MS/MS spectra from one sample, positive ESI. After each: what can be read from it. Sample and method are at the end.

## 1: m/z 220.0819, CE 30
220.0829 7 C8H14NO6+ precursor
116.0708 86 C5H10NO2+
70.0653 100 C4H8N+
Call: Likely formula C8H13NO6 ([M+H]+, ion C8H14NO6+). Likely class: Carboxylic acids and derivatives. Retention time: 521 s.
Possible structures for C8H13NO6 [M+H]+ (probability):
- NC(CCCOC(=O)CC(=O)O)C(=O)O (in silico) (0.21)
- other (0.79)

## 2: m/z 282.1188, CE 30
282.1187 10 C10H20NO8+ precursor
264.1081 94 C10H18NO7+ loss of H2O
246.0975 100 C10H16NO6+ loss of 2 H2O
228.0870 10 C10H14NO5+ loss of 3 H2O
218.1027 9 C9H16NO5+ loss of CH2O2 + H2O
216.0869 11 C9H14NO5+ loss of CH6O3
202.0717 9 C8H12NO5+ loss of C2H8O3
200.0920 10 C9H14NO4+ loss of CH6O4
198.0764 14 C9H12NO4+ loss of CH8O4
186.0764 36 C8H12NO4+ loss of C2H8O4
170.0811 6 C8H12NO3+
156.0658 8 C7H10NO3+
144.0657 49 C6H10NO3+
143.0577 6
140.0709 5 C7H10NO2+
132.0658 10 C5H10NO3+
127.0391 6 C6H7O3+
120.0657 23 C4H10NO3+
102.0551 17 C4H8NO2+
98.0602 11 C5H8NO+
97.0286 18 C5H5O2+
86.0601 4 C4H8NO+
74.0602 8 C3H8NO+
Call: Likely formula C10H19NO8 ([M+H]+, ion C10H20NO8+). Retention time: 522 s.
Possible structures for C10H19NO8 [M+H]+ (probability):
- CC(O)C(NCC1(O)OCC(O)C(O)C1O)C(=O)O (0.09)
- CC(O)C(NCC(=O)C(O)C(O)C(O)CO)C(=O)O (0.06)
- CC(O)C(NC(C=O)C(O)C(O)C(O)CO)C(=O)O (in silico) (0.06)
- N-(1-Deoxy-1-fructosyl)threonine, CC(O)C(NCC1(O)OC(CO)C(O)C1O)C(=O)O (0.04)
- other (0.75)

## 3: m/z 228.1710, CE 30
228.1709 91 C11H22N3O2+ precursor
211.1442 12 C11H19N2O2+ loss of NH3
210.1602 32 C11H20N3O+ loss of H2O
193.1335 8 C11H17N2O+ loss of H2O + NH3
157.0972 22 C7H13N2O2+ loss of C4H9N
141.1022 7 C7H13N2O+ loss of C4H9NO
140.0707 15 C7H10NO2+ loss of C4H12N2
139.0867 41 C7H11N2O+ loss of C4H11NO
124.0758 46 C7H10NO+
110.0964 5 C7H12N+
72.0809 100 C4H10N+
70.0653 8 C4H8N+
56.0498 6 C3H6N+
Call: The ion is C11H22N3O2+. Retention time: 522 s.

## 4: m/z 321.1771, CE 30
321.1770 100 C12H25N4O6+ precursor
303.1660 10 C12H23N4O5+ loss of H2O
285.1560 11 C12H21N4O4+ loss of 2 H2O
271.1404 27 C11H19N4O4+ loss of CH6O2
262.1290 13 C11H20NO6+ loss of CH5N3
244.1182 21 C11H18NO5+ loss of CH7N3O
226.1074 9 C11H16NO4+ loss of CH9N3O2
173.1400 79 C7H17N4O+
131.1293 10 C5H15N4+
114.1027 52 C5H12N3+
114.0917 10 C6H12NO+
112.0871 8 C5H10N3+
97.0762 4 C5H9N2+
84.0809 4 C5H10N+
72.0809 8 C4H10N+
70.0653 16 C4H8N+
60.0560 8
Call: Likely formula C12H24N4O6 ([M+H]+, ion C12H25N4O6+). Retention time: 522 s.

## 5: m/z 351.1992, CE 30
176.1032 92 C6H14N3O3+
159.0765 100 C6H11N2O3+
115.0867 4 C5H11N2O+
113.0710 14 C5H9N2O+
70.0653 8 C4H8N+
Call: The ion is C12H27N6O6+. Likely class: Carboxylic acids and derivatives. Retention time: 523 s.

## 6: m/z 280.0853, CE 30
218.0661 100 C8H12NO6+ loss of C2H6S
200.0555 49 C8H10NO5+ loss of C2H8OS
182.0450 14 C8H8NO4+ loss of C2H10O2S
154.0501 6 C7H8NO3+
Call: Tentative composition C10H18NO6S+. Retention time: 523 s.

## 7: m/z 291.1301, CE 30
291.1300 100 C10H19N4O6+ precursor
273.1087 3
256.0931 7 C10H14N3O5+ loss of H2O + NH3
238.0827 7 C10H12N3O4+ loss of 2 H2O + NH3
232.0817 12 C9H14NO6+ loss of CH5N3
225.0872 6
214.0710 8 C9H12NO5+ loss of CH7N3O
213.0874 3 C9H13N2O4+ loss of CH6N2O2
208.0608 3
196.0605 6
195.0767 4
175.1191 69 C6H15N4O2+
158.0924 5 C6H12N3O2+
134.0449 4
130.0976 3
116.0707 8 C5H10NO2+
115.0867 6
112.0870 11 C5H10N3+
95.0604 4 C5H7N2+
71.0493 3
70.0653 16 C4H8N+
60.0559 8
Call: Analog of 5-carbamimidamido-2-(3-carboxypropanoylamino)pentanoic acid (N=C(N)NCCCC(NC(=O)CCC(=O)O)C(=O)O); mass difference +15.9949, +O. Likely C10H18N4O6, observed as [M+H]+. Treat the relationship as a lead only. Retention time: 524 s.

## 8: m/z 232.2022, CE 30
232.2022 86 C11H26N3O2+ precursor
215.1756 92 C11H23N2O2+ loss of NH3
161.1286 24 C7H17N2O2+ loss of C4H9N
144.1020 28 C7H14NO2+ loss of C4H12N2
126.1280 5 C8H16N+
72.0809 100 C4H10N+
Call: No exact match. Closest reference: 3-hydroxypropionyl spermidine, NCCCNCCCCNC(=O)CCO ([M+H]+ 218.1863), shifted by +14.0157 (+CH2). Ion C11H26N3O2+, neutral C11H25N3O2. Likely change: one more CH2 (methylated form or homolog). The scaffold is a hypothesis. Retention time: 524 s.

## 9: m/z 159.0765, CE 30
159.0766 38 C6H11N2O3+ precursor
116.0708 5 C5H10NO2+ loss of HNCO
115.0867 12 C5H11N2O+ loss of CO2
114.0551 20 C5H8NO2+ loss of CH3NO
113.0711 92 C5H9N2O+ loss of CH2O2
70.0653 100 C4H8N+ loss of C2H3NO3
Call: The ion is C6H11N2O3+. Likely class: Carboxylic acids and derivatives. Retention time: 525 s.

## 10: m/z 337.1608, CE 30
337.1633 6 C13H25N2O8+ precursor
319.1505 24 C13H23N2O7+ loss of H2O
301.1396 10 C13H21N2O6+ loss of 2 H2O
283.1291 8 C13H19N2O5+ loss of 3 H2O
265.1183 6 C13H17N2O4+ loss of H8O4
253.1185 100 C12H17N2O4+ loss of CH8O4
209.1287 7 C11H17N2O2+
175.1076 8 C7H15N2O3+
150.0915 6 C9H12NO+
114.0915 12 C6H12NO+
114.0551 30 C5H8NO2+
112.0758 30 C6H10NO+
110.0603 9 C6H8NO+
70.0653 30 C4H8N+
Call: Likely formula C13H24N2O8 ([M+H]+, ion C13H25N2O8+). Likely class: Carboxylic acids and derivatives. Retention time: 525 s.
Possible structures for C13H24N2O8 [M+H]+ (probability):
- CC(=O)NC(CCCNCC(=O)C(O)C(O)C(O)CO)C(=O)O (in silico) (0.16)
- CC(=O)NCCCC(NCC(=O)C(O)C(O)C(O)CO)C(=O)O (in silico) (0.05)
- other (0.79)

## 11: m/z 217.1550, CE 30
217.1548 68 C10H21N2O3+ precursor
172.1330 5 C9H18NO2+ loss of CH3NO
154.1228 7 C9H16NO+ loss of CH5NO2
130.0864 92 C6H12NO2+ loss of C4H9NO
88.0758 6 C4H10NO+
84.0809 100 C5H10N+
Call: Likely formula C10H20N2O3 ([M+H]+, ion C10H21N2O3+). Likely class: Carboxylic acids and derivatives. Retention time: 525 s.
Possible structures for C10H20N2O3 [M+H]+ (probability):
- 2-amino-6-morpholin-4-ylhexanoic acid, NC(CCCCN1CCOCC1)C(=O)O (0.06)
- NC(CCCCNCCCC=O)C(=O)O (in silico) (0.04)
- other (0.90)

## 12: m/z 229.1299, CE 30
229.1299 77 C9H17N4O3+ precursor
184.1084 4 C8H14N3O2+ loss of CH3NO
166.0976 9 C8H12N3O+ loss of CH5NO2
116.0708 40 C5H10NO2+
114.0664 100 C4H8N3O+
70.0653 43 C4H8N+
Call: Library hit: N(delta)-(5-Methyl-4-oxo-2-imidazolin-2-yl)ornithine; C9H16N4O3; [M+H]+; CC1N=C(NCCCC(N)C(=O)O)NC1=O. The isomer Cc1[nH]c(NCCCC(N)C(=O)O)nc1O fits about as well. Class: Carboxylic acids and derivatives. Retention time: 526 s.

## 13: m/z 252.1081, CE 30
252.1088 4 C9H18NO7+ precursor
234.0975 100 C9H16NO6+ loss of H2O
216.0869 65 C9H14NO5+ loss of 2 H2O
188.0919 21 C8H14NO4+ loss of CH2O2 + H2O
170.0813 9 C8H12NO3+ loss of CH6O4
168.0660 5 C8H10NO3+ loss of CH8O4
143.0579 8
127.0390 5 C6H7O3+
102.0551 23 C4H8NO2+
97.0286 11 C5H5O2+
90.0551 19 C3H8NO2+
Call: Likely formula C9H17NO7 ([M+H]+, ion C9H18NO7+). Likely class: Carboxylic acids and derivatives. Retention time: 526 s.
Possible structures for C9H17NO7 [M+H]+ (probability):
- N-(1-Deoxy-1-fructosyl)alanine, CC(NCC1(O)OC(CO)C(O)C1O)C(=O)O (0.21)
- N-(1-deoxy-fructopyranos-1-yl)-alanine betaine, CC(NCC1(O)OCC(O)C(O)C1O)C(=O)O (0.16)
- CC(NC(C=O)C(O)C(O)C(O)CO)C(=O)O (0.14)
- CC(NCC(=O)C(O)C(O)C(O)CO)C(=O)O (0.04)
- other (0.45)

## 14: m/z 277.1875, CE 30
277.1873 100 C11H25N4O4+ precursor
259.1753 4
259.1292 13
241.1660 35 C11H21N4O2+ loss of 2 H2O
218.1391 14 C10H20NO4+ loss of CH5N3
200.1284 22 C10H18NO3+ loss of CH7N3O
182.1180 3 C10H16NO2+ loss of CH9N3O2
173.1400 39 C7H17N4O+
164.1072 3 C10H14NO+
157.0973 24 C7H13N2O2+
148.0969 9 C6H14NO3+
147.0768 3 C5H11N2O3+
144.1022 6 C7H14NO2+
143.1293 4 C6H15N4+
139.0868 6 C7H11N2O+
131.1293 19 C5H15N4+
130.0863 4 C6H12NO2+
130.0501 7 C5H8NO3+
114.1027 46 C5H12N3+
112.0870 10 C5H10N3+
102.0916 2 C5H12NO+
97.0762 3 C5H9N2+
84.0810 6 C5H10N+
84.0445 5 C4H6NO+
74.0238 5 C2H4NO2+
72.0809 9 C4H10N+
70.0653 18 C4H8N+
60.0559 8
Call: Likely formula C11H24N4O4 ([M+H]+, ion C11H25N4O4+). Retention time: 526 s.

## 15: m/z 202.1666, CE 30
202.1665 60 C8H20N5O+ precursor
185.1651 68
185.1405 7 C8H17N4O+ loss of NH3
143.1180 7 C7H15N2O+ loss of CH5N3
138.1279 14
131.1181 20 C6H15N2O+ loss of C2H5N3
126.1280 5
114.1026 10 C5H12N3+ loss of C3H8N2O
114.0915 22 C6H12NO+ loss of C2H8N4
114.0663 8 C4H8N3O+ loss of C4H12N2
93.0701 6
72.0809 100 C4H10N+
Call: Likely formula C8H19N5O ([M+H]+, ion C8H20N5O+). Likely class: Carboxylic acids and derivatives. Retention time: 526 s.
Possible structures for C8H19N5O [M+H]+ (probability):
- N=C(N)NCCCCNC(=O)CCN (in silico) (0.10)
- N=C(N)NCCC(=O)NCCCCN (in silico) (0.06)
- other (0.84)

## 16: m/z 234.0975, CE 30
234.0975 75 C9H16NO6+ precursor
216.0869 100 C9H14NO5+ loss of H2O
206.1028 4 C8H16NO5+ loss of CO
188.0919 36 C8H14NO4+ loss of CH2O2
170.0814 18 C8H12NO3+ loss of CH2O2 + H2O
168.0657 10 C8H10NO3+ loss of CH6O3
161.0685 7
143.0578 16
127.0390 9 C6H7O3+
102.0551 30 C4H8NO2+
97.0285 23 C5H5O2+
90.0551 27 C3H8NO2+
74.0601 6 C3H8NO+
56.0498 4 C3H6N+
Call: The ion is C9H16NO6+. Likely class: Carboxylic acids and derivatives. Retention time: 526 s.

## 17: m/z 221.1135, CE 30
221.1133 11 C8H17N2O5+ precursor
204.0869 17 C8H14NO5+ loss of NH3
203.1028 64 C8H15N2O4+ loss of H2O
186.0764 5 C8H12NO4+ loss of H2O + NH3
158.0813 14 C7H12NO3+ loss of CH5NO2
157.0973 9 C7H13N2O2+ loss of CH2O2 + H2O
130.0500 14 C5H8NO3+ loss of C3H9NO2
92.0707 100 C3H10NO2+
84.0445 23 C4H6NO+
74.0602 57 C3H8NO+
Call: Likely formula C8H16N2O5 ([M+H]+, ion C8H17N2O5+). Likely class: Carboxylic acids and derivatives. Retention time: 527 s.
Possible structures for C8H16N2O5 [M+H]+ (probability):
- CC(NC(=O)CCC(N)C(=O)O)C(O)O (in silico) (0.14)
- NC(CCC(=O)NC(CO)CO)C(=O)O (in silico) (0.07)
- other (0.79)

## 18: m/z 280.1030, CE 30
280.1021 9 C10H18NO8+ precursor
262.0923 100 C10H16NO7+ loss of H2O
244.0814 56 C10H14NO6+ loss of 2 H2O
234.0976 6 C9H16NO6+ loss of CH2O2
226.0710 41 C10H12NO5+ loss of 3 H2O
218.0663 18 C8H12NO6+ loss of C2H6O2
216.0869 28 C9H14NO5+ loss of CH2O2 + H2O
213.1450 7
208.0610 9 C10H10NO4+ loss of H8O4
200.0557 8 C8H10NO5+ loss of C2H8O3
198.0764 9 C9H12NO4+ loss of CH6O4
180.0658 49 C9H10NO3+
162.0548 8 C9H8NO2+
148.0607 5 C5H10NO4+
131.0580 12
130.0501 16 C5H8NO3+
114.0550 6 C5H8NO2+
102.0551 8 C4H8NO2+
97.0286 24 C5H5O2+
85.0283 4 C4H5O2+
84.0445 10 C4H6NO+
81.0336 21 C5H5O+
Call: Likely formula C10H17NO8 ([M+H]+, ion C10H18NO8+). Likely class: Carboxylic acids and derivatives. Retention time: 527 s.
Possible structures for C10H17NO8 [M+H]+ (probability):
- O=C(O)CCC(NCC1(O)OCC(O)C1O)C(=O)O (in silico) (0.07)
- O=C(O)CCC(NCC(=O)C(O)C(O)CO)C(=O)O (in silico) (0.04)
- NC(CCC(=O)O)C(=O)OCC1OC(O)C(O)C1O (0.04)
- other (0.85)

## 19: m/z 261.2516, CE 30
131.1293 100 C5H15N4+
114.1028 11 C5H12N3+
72.0809 16 C4H10N+
60.0559 11
Call: The ion is C10H29N8+. Likely class: Organonitrogen compounds. Retention time: 530 s.

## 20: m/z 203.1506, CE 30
203.1505 100 C8H19N4O2+ precursor
158.1290 18 C7H16N3O+ loss of CH3NO
158.0929 7 C6H12N3O2+ loss of C2H7N
133.0970 1 C5H13N2O2+ loss of C3H6N2
116.0708 28 C5H10NO2+ loss of C3H9N3
115.0872 2 C5H11N2O+ loss of C3H8N2O
88.0871 24 C3H10N3+
72.0808 3 C4H10N+
71.0605 4 C3H7N2+
70.0653 18 C4H8N+
Call: The ion is C8H19N4O2+. Likely class: Carboxylic acids and derivatives. Retention time: 533 s.

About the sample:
Organism: Arabidopsis thaliana
Mass spectrometer: Thermo Q Exactive HF hybrid Orbitrap
Method: HILIC amide, positive mode
Material: plant tissue
Dataset: Arabidopsis Nit1 knockout metabolomics
